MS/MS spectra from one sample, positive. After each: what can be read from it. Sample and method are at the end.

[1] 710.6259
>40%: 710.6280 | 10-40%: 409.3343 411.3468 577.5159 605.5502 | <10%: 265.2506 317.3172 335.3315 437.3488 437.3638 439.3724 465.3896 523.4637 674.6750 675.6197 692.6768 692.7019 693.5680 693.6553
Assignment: triacylglycerol; TG 40:1; C43H80O6; [M+NH4]+. Elutes at 555 s.

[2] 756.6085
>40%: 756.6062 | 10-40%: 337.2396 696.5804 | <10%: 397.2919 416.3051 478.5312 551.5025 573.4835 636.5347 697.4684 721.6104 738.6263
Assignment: No annotation. Elutes at 555 s.

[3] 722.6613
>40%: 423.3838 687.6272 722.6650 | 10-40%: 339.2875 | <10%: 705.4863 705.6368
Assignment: Fragments are those of a diacylglycerol. Mass fits DG 18:1_24:1, C45H84O5, as [M+NH4]+. Elutes at 559 s.

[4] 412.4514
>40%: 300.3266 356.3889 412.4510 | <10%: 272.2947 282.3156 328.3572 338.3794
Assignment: Ion formula C27H58NO+; adduct and structure open. Elutes at 564 s.

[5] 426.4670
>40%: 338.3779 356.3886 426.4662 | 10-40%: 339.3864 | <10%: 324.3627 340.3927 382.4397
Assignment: Ion formula C28H60NO+; adduct and structure open. Likely class: Organonitrogen compounds. Elutes at 567 s.

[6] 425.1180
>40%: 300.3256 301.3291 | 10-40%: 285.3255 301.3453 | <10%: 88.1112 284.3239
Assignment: Unassigned. Elutes at 569 s.

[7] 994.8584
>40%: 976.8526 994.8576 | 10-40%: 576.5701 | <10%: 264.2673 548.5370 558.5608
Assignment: C60H116NO9+; most likely C60H115NO9 as [M+H]+. No structure assigned. Elutes at 576 s.
Possible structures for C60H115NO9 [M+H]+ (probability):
CCCCCCCCCCCCCC=CC(O)C(COC1OC(CO)C(O)C(O)C1OC(=O)CCCCCCCCCCCCCCC)NC(=O)CCCCCCCCCCCCCCCCCCC (in silico) 17%
CCCCCCCCCCCCCC=CC(O)C(COC1OC(COC(=O)CCCCCCCCCCCCCCC)C(O)C(O)C1O)NC(=O)CCCCCCCCCCCCCCCCCCC (in silico) 4%
other 79%

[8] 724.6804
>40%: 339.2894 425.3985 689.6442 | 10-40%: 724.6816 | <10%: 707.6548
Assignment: C45H90NO5+; most likely C45H86O5 as [M+NH4]+. No structure assigned. Likely class: Glycerolipids. Elutes at 577 s.

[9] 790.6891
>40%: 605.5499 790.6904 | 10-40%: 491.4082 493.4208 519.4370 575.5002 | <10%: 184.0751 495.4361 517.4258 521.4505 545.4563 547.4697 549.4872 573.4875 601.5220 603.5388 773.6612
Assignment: Lipid: TG 46:3 (C49H88O6, [M+NH4]+). Elutes at 577 s.

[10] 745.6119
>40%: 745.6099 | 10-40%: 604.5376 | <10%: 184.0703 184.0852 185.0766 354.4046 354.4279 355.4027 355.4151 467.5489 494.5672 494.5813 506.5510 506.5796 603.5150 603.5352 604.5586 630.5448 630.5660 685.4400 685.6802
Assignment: Unknown. Elutes at 581 s.

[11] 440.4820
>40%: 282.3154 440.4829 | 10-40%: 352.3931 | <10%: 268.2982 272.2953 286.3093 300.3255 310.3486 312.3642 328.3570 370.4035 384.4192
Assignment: Ion formula C29H62NO+; adduct and structure open. Elutes at 585 s.

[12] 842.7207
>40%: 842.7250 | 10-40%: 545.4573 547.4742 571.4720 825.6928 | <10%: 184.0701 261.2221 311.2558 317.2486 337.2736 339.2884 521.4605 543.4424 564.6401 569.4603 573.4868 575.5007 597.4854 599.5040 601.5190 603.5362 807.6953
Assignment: [M+NH4]+ of TG 50:5, C53H92O6 (rule-based lipid annotation). Elutes at 586 s.

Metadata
Organism or sample type: Mus musculus
Study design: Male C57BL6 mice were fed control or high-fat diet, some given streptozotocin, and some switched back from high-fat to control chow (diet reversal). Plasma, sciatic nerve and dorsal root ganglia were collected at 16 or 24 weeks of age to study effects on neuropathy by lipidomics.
This injection: material: sciatic nerve; treatment: high-fat diet, diet reversed to control; time: 24 weeks of age; strain: C57BL/6
Data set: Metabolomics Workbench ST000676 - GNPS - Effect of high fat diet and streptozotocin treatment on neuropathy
